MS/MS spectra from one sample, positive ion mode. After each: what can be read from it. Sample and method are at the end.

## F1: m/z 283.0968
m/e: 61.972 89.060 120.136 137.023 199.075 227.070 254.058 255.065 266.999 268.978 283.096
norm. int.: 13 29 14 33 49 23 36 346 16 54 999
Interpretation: Ion formula C17H15O4+; adduct and structure open. Estimated probability 1.00. Observed at 8.3 min.

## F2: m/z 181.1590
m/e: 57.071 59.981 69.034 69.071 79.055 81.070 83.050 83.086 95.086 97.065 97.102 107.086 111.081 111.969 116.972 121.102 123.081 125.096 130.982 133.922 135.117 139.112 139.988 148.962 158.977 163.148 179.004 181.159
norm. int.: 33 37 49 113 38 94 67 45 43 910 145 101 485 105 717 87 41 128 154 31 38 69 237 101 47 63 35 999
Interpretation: Ion formula C12H21O+; adduct and structure open. Estimated probability 1.00. Observed at 9.1 min.

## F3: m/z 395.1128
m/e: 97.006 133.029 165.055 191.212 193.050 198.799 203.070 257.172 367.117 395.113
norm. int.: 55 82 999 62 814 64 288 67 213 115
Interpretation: Tentative composition C22H19O7+. Estimated probability 0.72. Observed at 8.4 min.

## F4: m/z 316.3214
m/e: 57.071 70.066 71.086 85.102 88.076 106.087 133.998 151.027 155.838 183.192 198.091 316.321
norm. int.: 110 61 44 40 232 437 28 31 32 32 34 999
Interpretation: Ion formula C19H42NO2+; adduct and structure open. Estimated probability 1.00. Observed at 8.5 min.

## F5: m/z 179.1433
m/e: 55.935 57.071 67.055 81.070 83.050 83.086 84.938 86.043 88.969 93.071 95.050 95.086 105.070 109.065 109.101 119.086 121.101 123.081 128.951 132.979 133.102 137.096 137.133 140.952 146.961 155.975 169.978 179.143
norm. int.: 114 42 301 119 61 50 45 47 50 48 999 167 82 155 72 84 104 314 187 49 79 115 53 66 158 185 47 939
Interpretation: Ion formula C12H19O+; adduct and structure open. Estimated probability 1.00. Observed at 8.8 min.

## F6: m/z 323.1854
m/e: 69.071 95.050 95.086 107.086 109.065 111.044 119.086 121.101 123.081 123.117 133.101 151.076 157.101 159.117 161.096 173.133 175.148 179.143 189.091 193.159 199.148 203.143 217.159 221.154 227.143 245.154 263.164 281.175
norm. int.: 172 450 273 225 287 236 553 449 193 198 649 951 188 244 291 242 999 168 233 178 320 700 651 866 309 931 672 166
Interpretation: Likely formula C18H26O5 ([M+H]+, ion C18H27O5+). Estimated probability 0.89. Observed at 9.2 min.
Possible structures for C18H26O5 [M+H]+ (probability): CC(=O)OC1C=C(C)C2(COC(=O)O2)C2(C)CCCC(C)(C)C12 0.09 | CC(=O)OC1C(=O)C2C(C)(C)CCCC2(C)C2CC(=O)OC12C (in silico) 0.08 | not listed 0.83

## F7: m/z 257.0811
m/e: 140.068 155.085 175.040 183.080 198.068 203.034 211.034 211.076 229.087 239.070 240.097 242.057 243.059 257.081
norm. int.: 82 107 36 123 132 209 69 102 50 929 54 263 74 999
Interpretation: Ion formula C15H13O4+; adduct and structure open. Estimated probability 1.00. Observed at 9.2 min.

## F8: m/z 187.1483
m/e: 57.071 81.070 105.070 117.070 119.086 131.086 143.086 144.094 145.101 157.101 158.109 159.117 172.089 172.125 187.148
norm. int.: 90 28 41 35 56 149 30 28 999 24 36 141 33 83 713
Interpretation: Ion formula C14H19+; adduct and structure open. Estimated probability 1.00. Observed at 9.2 min.

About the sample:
MS platform: Q Exactive HF
Preparation in this study: Commercial natural product pool at 5 ug/mL; Q Exactive HF LC-MS/MS in DDA mode with varied acquisition parameters.
Study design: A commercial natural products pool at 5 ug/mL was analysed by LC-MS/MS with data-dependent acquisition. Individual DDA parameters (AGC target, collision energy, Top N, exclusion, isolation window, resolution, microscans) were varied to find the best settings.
Run details: dose: 5 ug/mL; method: DDA, MS2 resolution 30K; material: commercial natural products pool
Project: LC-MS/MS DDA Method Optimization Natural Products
